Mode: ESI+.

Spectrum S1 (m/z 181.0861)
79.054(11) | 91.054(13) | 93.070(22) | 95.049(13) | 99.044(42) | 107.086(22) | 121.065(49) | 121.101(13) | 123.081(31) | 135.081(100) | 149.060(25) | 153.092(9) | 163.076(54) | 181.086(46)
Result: Composition C10H13O3+; not identified further. tR 3.6 min.
Peaks: 181.086 C10H13O3+ precursor; 163.076 C10H11O2+; 153.092 C9H13O2+; 149.060 C9H9O2+; 135.081 C9H11O+; 123.081 C8H11O+; 121.065 C8H9O+; 107.086 C8H11+; 99.044 C5H7O2+; 95.049 C6H7O+; 93.070 C7H9+; 91.054 C7H7+; 79.054 C6H7+

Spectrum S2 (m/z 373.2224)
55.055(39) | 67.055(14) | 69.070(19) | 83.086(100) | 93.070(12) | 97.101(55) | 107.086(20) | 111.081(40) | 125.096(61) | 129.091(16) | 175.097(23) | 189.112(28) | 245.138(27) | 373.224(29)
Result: Tentative composition C19H33O7+. tR 3.6 min.
Peaks: 373.224 C19H33O7+ precursor; 245.138 C12H21O5+; 189.112 C9H17O4+; 175.097 C8H15O4+; 129.091 C7H13O2+; 125.096 C8H13O+; 111.081 C7H11O+; 107.086 C8H11+; 97.101 C7H13+; 93.070 C7H9+; 83.086 C6H11+; 69.070 C5H9+; 67.055 C5H7+; 55.055 C4H7+

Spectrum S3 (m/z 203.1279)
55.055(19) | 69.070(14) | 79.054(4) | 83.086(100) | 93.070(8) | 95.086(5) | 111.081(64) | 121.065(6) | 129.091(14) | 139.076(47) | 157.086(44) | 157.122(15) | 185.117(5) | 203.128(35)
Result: Composition C10H19O4+; not identified further. tR 3.6 min.
Peaks: 203.128 C10H19O4+ precursor; 185.117 C10H17O3+; 157.122 C9H17O2+; 157.086 C8H13O3+; 139.076 C8H11O2+; 129.091 C7H13O2+; 121.065 C8H9O+; 111.081 C7H11O+; 95.086 C7H11+; 93.070 C7H9+; 83.086 C6H11+; 79.054 C6H7+; 69.070 C5H9+; 55.055 C4H7+

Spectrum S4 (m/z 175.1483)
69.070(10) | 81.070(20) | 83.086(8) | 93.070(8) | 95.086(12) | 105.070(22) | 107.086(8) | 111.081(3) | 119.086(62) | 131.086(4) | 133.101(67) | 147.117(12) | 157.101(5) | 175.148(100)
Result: Composition C13H19+; not identified further. tR 3.6 min.
Peaks: 175.148 C13H19+ precursor; 147.117 C11H15+; 133.101 C10H13+; 131.086 C10H11+; 119.086 C9H11+; 107.086 C8H11+; 105.070 C8H9+; 95.086 C7H11+; 93.070 C7H9+; 83.086 C6H11+; 81.070 C6H9+; 69.070 C5H9+

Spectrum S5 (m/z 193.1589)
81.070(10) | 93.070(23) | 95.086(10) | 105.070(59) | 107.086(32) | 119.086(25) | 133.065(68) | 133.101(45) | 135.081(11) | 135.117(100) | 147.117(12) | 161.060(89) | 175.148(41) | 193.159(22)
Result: Composition C13H21O+; not identified further. tR 3.7 min.
Peaks: 193.159 C13H21O+ precursor; 175.148 C13H19+; 147.117 C11H15+; 135.117 C10H15+; 135.081 C9H11O+; 133.101 C10H13+; 119.086 C9H11+; 107.086 C8H11+; 105.070 C8H9+; 95.086 C7H11+; 93.070 C7H9+; 81.070 C6H9+

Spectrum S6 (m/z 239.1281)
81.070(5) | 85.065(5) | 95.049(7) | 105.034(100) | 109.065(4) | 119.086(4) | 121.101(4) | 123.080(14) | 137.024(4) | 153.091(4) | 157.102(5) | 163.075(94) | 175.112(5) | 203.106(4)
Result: Likely formula C13H18O4 ([M+H]+, ion C13H19O4+). tR 3.7 min.
Peaks: 203.106 C13H15O2+; 175.112 C12H15O+; 163.075 C10H11O2+; 157.102 C12H13+; 153.091 C9H13O2+; 137.024 C7H5O3+; 123.080 C8H11O+; 121.101 C9H13+; 119.086 C9H11+; 105.034 C7H5O+; 95.049 C6H7O+; 85.065 C5H9O+; 81.070 C6H9+

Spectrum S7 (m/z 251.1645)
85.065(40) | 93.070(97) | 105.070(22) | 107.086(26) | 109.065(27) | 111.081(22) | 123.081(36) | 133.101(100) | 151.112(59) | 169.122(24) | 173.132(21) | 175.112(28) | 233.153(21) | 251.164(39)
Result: Composition C15H23O3+; not identified further. tR 3.7 min.
Peaks: 251.164 C15H23O3+ precursor; 233.153 C15H21O2+; 175.112 C12H15O+; 173.132 C13H17+; 169.122 C10H17O2+; 151.112 C10H15O+; 133.101 C10H13+; 123.081 C8H11O+; 111.081 C7H11O+; 109.065 C7H9O+; 107.086 C8H11+; 105.070 C8H9+; 93.070 C7H9+; 85.065 C5H9O+

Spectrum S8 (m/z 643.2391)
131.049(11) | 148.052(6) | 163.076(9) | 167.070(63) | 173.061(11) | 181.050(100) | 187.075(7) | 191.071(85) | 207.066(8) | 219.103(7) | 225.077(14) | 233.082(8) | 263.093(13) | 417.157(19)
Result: [M+H]+ of C33H38O13. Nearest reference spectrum HDPP-syringaresinol, COc1cc(C(=O)C(CO)Oc2c(OC)cc(C3OCC4C(c5cc(OC)c(O)c(OC)c5)OCC34)cc2OC)cc(OC)c1O; the fit is partial, so an isomer is as likely. tR 3.7 min.
Peaks: 233.082 C13H13O4+; 219.103 C13H15O3+; 207.066 C11H11O4+; 191.071 C11H11O3+; 187.075 C12H11O2+; 181.050 C9H9O4+; 173.061 C11H9O2+; 167.070 C9H11O3+; 163.076 C10H11O2+; 131.049 C9H7O+

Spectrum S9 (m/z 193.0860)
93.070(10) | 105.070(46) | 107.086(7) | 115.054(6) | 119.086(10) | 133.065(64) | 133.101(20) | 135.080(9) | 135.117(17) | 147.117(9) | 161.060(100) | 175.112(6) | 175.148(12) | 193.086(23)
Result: Composition C11H13O3+; not identified further. tR 3.7 min.
Peaks: 193.086 C11H13O3+ precursor; 161.060 C10H9O2+; 135.080 C9H11O+; 133.065 C9H9O+; 119.086 C9H11+; 115.054 C9H7+; 107.086 C8H11+; 105.070 C8H9+; 93.070 C7H9+

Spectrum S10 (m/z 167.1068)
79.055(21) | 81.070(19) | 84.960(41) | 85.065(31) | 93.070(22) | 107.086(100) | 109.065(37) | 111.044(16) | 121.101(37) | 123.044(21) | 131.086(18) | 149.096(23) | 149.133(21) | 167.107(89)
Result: Composition C10H15O2+; not identified further. tR 3.7 min.
Peaks: 167.107 C10H15O2+ precursor; 149.096 C10H13O+; 131.086 C10H11+; 123.044 C7H7O2+; 121.101 C9H13+; 111.044 C6H7O2+; 109.065 C7H9O+; 107.086 C8H11+; 93.070 C7H9+; 85.065 C5H9O+; 81.070 C6H9+; 79.055 C6H7+

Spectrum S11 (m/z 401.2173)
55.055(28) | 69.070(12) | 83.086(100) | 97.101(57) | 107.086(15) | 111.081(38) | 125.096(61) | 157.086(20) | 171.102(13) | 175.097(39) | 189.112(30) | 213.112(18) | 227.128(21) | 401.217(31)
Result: Tentative composition C20H33O8+. Possibly formed in the source. tR 3.8 min.
Peaks: 401.217 C20H33O8+ precursor; 227.128 C12H19O4+; 213.112 C11H17O4+; 189.112 C9H17O4+; 175.097 C8H15O4+; 171.102 C9H15O3+; 157.086 C8H13O3+; 125.096 C8H13O+; 111.081 C7H11O+; 107.086 C8H11+; 97.101 C7H13+; 83.086 C6H11+; 69.070 C5H9+; 55.055 C4H7+

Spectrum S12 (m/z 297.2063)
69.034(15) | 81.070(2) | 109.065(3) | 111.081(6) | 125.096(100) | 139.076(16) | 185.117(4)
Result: Tentative composition C17H29O4+. tR 3.8 min.
Peaks: 185.117 C10H17O3+; 139.076 C8H11O2+; 125.096 C8H13O+; 111.081 C7H11O+; 69.034 C4H5O+

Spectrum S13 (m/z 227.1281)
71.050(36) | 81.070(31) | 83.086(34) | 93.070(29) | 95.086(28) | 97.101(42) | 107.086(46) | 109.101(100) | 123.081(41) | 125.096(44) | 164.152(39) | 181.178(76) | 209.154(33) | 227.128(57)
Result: Composition C12H19O4+; not identified further. Possibly formed in the source. tR 3.8 min.
Peaks: 227.128 C12H19O4+ precursor; 125.096 C8H13O+; 123.081 C8H11O+; 109.101 C8H13+; 107.086 C8H11+; 97.101 C7H13+; 95.086 C7H11+; 93.070 C7H9+; 83.086 C6H11+; 81.070 C6H9+; 71.050 C4H7O+

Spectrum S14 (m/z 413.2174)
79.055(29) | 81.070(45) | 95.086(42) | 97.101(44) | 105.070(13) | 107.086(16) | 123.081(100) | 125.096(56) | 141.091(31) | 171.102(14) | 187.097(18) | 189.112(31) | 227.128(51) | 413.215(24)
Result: Composition C21H33O8+; not identified further. Another ion of the same compound would help confirm this. tR 3.8 min.
Peaks: 413.215 C21H33O8+ precursor; 227.128 C12H19O4+; 189.112 C9H17O4+; 187.097 C9H15O4+; 171.102 C9H15O3+; 141.091 C8H13O2+; 125.096 C8H13O+; 123.081 C8H11O+; 107.086 C8H11+; 105.070 C8H9+; 97.101 C7H13+; 95.086 C7H11+; 81.070 C6H9+; 79.055 C6H7+

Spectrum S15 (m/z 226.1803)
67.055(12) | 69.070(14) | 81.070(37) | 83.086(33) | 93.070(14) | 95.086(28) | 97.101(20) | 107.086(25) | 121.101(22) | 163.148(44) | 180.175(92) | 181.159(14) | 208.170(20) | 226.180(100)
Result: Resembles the [M+H-H2O]+ spectrum of FA 13:1;O2 (m/z 227.1642); the precursor differs by +HN -O. Ion formula C13H24NO2+. Likely change: O replaced by NH (such as acid to amide). The scaffold is a hypothesis. tR 3.8 min.
Peaks: 226.180 C13H24NO2+ precursor; 181.159 C12H21O+; 180.175 C12H22N+; 163.148 C12H19+; 121.101 C9H13+; 107.086 C8H11+; 97.101 C7H13+; 95.086 C7H11+; 93.070 C7H9+; 83.086 C6H11+; 81.070 C6H9+; 69.070 C5H9+; 67.055 C5H7+

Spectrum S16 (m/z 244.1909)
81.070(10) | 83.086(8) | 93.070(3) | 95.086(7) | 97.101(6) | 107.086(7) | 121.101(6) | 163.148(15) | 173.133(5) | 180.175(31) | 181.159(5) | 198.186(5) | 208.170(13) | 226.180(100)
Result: Likely formula C13H25NO3 ([M+H]+, ion C13H26NO3+). tR 3.8 min.
Structure candidates for C13H25NO3 [M+H]+, most likely first: 13-amino-13-oxotridecanoic acid, NC(=O)CCCCCCCCCCCC(=O)O (in silico) 0.21; none of these 0.79
Peaks: 226.180 C13H24NO2+; 208.170 C13H22NO+; 198.186 C12H24NO+; 181.159 C12H21O+; 180.175 C12H22N+; 173.133 C13H17+; 163.148 C12H19+; 121.101 C9H13+; 107.086 C8H11+; 97.101 C7H13+; 95.086 C7H11+; 83.086 C6H11+; 81.070 C6H9+

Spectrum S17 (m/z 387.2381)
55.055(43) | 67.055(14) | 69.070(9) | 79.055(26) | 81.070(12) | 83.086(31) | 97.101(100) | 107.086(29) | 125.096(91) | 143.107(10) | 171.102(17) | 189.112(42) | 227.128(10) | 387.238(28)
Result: Composition C20H35O7+; not identified further. tR 3.8 min.
Peaks: 387.238 C20H35O7+ precursor; 227.128 C12H19O4+; 189.112 C9H17O4+; 171.102 C9H15O3+; 143.107 C8H15O2+; 125.096 C8H13O+; 107.086 C8H11+; 97.101 C7H13+; 83.086 C6H11+; 81.070 C6H9+; 79.055 C6H7+; 69.070 C5H9+; 67.055 C5H7+; 55.055 C4H7+

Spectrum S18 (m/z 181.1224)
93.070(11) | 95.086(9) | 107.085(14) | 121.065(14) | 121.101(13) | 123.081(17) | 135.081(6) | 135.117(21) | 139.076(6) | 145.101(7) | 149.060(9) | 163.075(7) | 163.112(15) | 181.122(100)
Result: Composition C11H17O2+; not identified further. tR 3.9 min.
Peaks: 181.122 C11H17O2+ precursor; 163.112 C11H15O+; 145.101 C11H13+; 139.076 C8H11O2+; 135.117 C10H15+; 135.081 C9H11O+; 123.081 C8H11O+; 121.101 C9H13+; 121.065 C8H9O+; 107.085 C8H11+; 95.086 C7H11+; 93.070 C7H9+

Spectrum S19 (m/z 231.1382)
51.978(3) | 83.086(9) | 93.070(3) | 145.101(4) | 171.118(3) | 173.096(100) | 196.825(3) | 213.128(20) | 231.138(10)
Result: Composition C15H19O2+; not identified further. tR 3.9 min.
Peaks: 231.138 C15H19O2+ precursor; 213.128 C15H17O+; 173.096 C12H13O+; 145.101 C11H13+; 83.086 C6H11+

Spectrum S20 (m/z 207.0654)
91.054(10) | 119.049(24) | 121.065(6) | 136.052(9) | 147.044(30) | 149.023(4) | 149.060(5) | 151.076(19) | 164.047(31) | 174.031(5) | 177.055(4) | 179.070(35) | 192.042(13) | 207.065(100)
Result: Likely formula C11H10O4 ([M+H]+, ion C11H11O4+). tR 3.9 min.
Peaks: 207.065 C11H11O4+ precursor; 192.042 C10H8O4+•; 179.070 C10H11O3+; 177.055 C10H9O3+; 174.031 C10H6O3+•; 164.047 C9H8O3+•; 151.076 C9H11O2+; 149.060 C9H9O2+; 149.023 C8H5O3+; 147.044 C9H7O2+; 136.052 C8H8O2+•; 121.065 C8H9O+; 119.049 C8H7O+; 91.054 C7H7+

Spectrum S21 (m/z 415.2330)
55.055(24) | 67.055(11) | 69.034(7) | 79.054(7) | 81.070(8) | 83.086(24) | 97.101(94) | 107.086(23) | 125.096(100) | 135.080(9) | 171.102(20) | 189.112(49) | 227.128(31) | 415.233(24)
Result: Composition C21H35O8+; not identified further. tR 4.0 min.
Peaks: 415.233 C21H35O8+ precursor; 227.128 C12H19O4+; 189.112 C9H17O4+; 171.102 C9H15O3+; 135.080 C9H11O+; 125.096 C8H13O+; 107.086 C8H11+; 97.101 C7H13+; 83.086 C6H11+; 81.070 C6H9+; 79.054 C6H7+; 69.034 C4H5O+; 67.055 C5H7+; 55.055 C4H7+

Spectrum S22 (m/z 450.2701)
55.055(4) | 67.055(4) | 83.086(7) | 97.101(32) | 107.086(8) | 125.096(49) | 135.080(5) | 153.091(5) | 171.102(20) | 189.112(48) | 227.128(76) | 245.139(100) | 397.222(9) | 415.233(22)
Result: Tentative composition C21H40NO9+. tR 4.0 min.
Peaks: 415.233 C21H35O8+; 397.222 C21H33O7+; 245.139 C12H21O5+; 227.128 C12H19O4+; 189.112 C9H17O4+; 171.102 C9H15O3+; 153.091 C9H13O2+; 135.080 C9H11O+; 125.096 C8H13O+; 107.086 C8H11+; 97.101 C7H13+; 83.086 C6H11+; 55.055 C4H7+

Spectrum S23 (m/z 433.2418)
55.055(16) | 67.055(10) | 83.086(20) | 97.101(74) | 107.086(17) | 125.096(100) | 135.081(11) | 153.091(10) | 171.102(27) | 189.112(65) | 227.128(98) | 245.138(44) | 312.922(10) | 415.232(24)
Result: Tentative composition C21H37O9+. tR 4.0 min.
Peaks: 415.232 C21H35O8+; 245.138 C12H21O5+; 227.128 C12H19O4+; 189.112 C9H17O4+; 171.102 C9H15O3+; 153.091 C9H13O2+; 135.081 C9H11O+; 125.096 C8H13O+; 107.086 C8H11+; 97.101 C7H13+; 83.086 C6H11+; 67.055 C5H7+; 55.055 C4H7+

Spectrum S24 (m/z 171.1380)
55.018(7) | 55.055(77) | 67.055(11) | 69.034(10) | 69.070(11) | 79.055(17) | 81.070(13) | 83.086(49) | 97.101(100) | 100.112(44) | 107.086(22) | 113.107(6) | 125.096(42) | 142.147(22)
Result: Composition C10H19O2+; not identified further. Possibly formed in the source. tR 4.0 min.
Peaks: 125.096 C8H13O+; 107.086 C8H11+; 97.101 C7H13+; 83.086 C6H11+; 81.070 C6H9+; 79.055 C6H7+; 69.070 C5H9+; 69.034 C4H5O+; 67.055 C5H7+; 55.055 C4H7+; 55.018 C3H3O+

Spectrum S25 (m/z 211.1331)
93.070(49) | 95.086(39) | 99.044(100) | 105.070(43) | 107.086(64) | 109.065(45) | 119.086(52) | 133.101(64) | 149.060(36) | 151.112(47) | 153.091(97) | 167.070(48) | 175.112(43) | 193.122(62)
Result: Composition C12H19O3+; not identified further. tR 4.0 min.
Peaks: 193.122 C12H17O2+; 175.112 C12H15O+; 167.070 C9H11O3+; 153.091 C9H13O2+; 151.112 C10H15O+; 149.060 C9H9O2+; 133.101 C10H13+; 119.086 C9H11+; 109.065 C7H9O+; 107.086 C8H11+; 105.070 C8H9+; 99.044 C5H7O2+; 95.086 C7H11+; 93.070 C7H9+

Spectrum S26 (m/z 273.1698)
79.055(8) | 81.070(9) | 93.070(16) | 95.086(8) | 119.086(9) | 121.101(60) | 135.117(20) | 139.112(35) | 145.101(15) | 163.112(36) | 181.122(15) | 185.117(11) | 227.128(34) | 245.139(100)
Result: Likely formula C14H24O5 ([M+H]+, ion C14H25O5+). tR 4.0 min.
Peaks: 245.139 C12H21O5+; 227.128 C12H19O4+; 185.117 C10H17O3+; 181.122 C11H17O2+; 163.112 C11H15O+; 145.101 C11H13+; 139.112 C9H15O+; 135.117 C10H15+; 121.101 C9H13+; 119.086 C9H11+; 95.086 C7H11+; 93.070 C7H9+; 81.070 C6H9+; 79.055 C6H7+

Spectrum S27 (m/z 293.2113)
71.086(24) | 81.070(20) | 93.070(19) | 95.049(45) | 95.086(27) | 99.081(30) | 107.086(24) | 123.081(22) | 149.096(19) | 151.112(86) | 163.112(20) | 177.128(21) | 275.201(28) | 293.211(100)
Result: Composition C18H29O3+; not identified further. tR 4.0 min.
Peaks: 293.211 C18H29O3+ precursor; 275.201 C18H27O2+; 177.128 C12H17O+; 163.112 C11H15O+; 151.112 C10H15O+; 149.096 C10H13O+; 123.081 C8H11O+; 107.086 C8H11+; 99.081 C6H11O+; 95.086 C7H11+; 95.049 C6H7O+; 93.070 C7H9+; 81.070 C6H9+; 71.086 C5H11+

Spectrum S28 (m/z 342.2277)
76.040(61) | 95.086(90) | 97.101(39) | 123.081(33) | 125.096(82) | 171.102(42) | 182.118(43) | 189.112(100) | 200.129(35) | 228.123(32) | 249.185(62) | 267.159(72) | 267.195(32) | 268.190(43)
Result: Likely formula C18H31NO5 ([M+H]+, ion C18H32NO5+). tR 4.1 min.
Peaks: 268.190 C15H26NO3+; 267.195 C16H27O3+; 267.159 C15H23O4+; 249.185 C16H25O2+; 228.123 C11H18NO4+; 200.129 C10H18NO3+; 189.112 C9H17O4+; 182.118 C10H16NO2+; 171.102 C9H15O3+; 125.096 C8H13O+; 123.081 C8H11O+; 97.101 C7H13+; 95.086 C7H11+; 76.040 C2H6NO2+

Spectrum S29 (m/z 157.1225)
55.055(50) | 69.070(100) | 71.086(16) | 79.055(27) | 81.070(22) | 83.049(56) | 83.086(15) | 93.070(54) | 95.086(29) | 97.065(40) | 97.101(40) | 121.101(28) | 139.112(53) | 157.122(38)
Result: Composition C9H17O2+; not identified further. tR 4.1 min.
Peaks: 157.122 C9H17O2+ precursor; 139.112 C9H15O+; 121.101 C9H13+; 97.101 C7H13+; 97.065 C6H9O+; 95.086 C7H11+; 93.070 C7H9+; 83.086 C6H11+; 83.049 C5H7O+; 81.070 C6H9+; 79.055 C6H7+; 71.086 C5H11+; 69.070 C5H9+; 55.055 C4H7+

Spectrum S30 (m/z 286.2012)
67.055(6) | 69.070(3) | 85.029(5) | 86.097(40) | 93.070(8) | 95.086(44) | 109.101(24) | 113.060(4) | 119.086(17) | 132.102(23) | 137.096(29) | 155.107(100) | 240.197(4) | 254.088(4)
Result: Composition C15H28NO4+; not identified further. tR 4.1 min.
Peaks: 155.107 C9H15O2+; 137.096 C9H13O+; 132.102 C6H14NO2+; 119.086 C9H11+; 113.060 C6H9O2+; 109.101 C8H13+; 95.086 C7H11+; 93.070 C7H9+; 86.097 C5H12N+; 85.029 C4H5O2+; 67.055 C5H7+

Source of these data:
Organism or sample type: Homo sapiens
MS platform: Q Exactive
Study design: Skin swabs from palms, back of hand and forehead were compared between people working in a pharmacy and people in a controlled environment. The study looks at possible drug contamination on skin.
Run details: material: skin swab
Study: Pharm vs Control Skin study
Keywords: Skin, Metabolomics, Drugs
Accession: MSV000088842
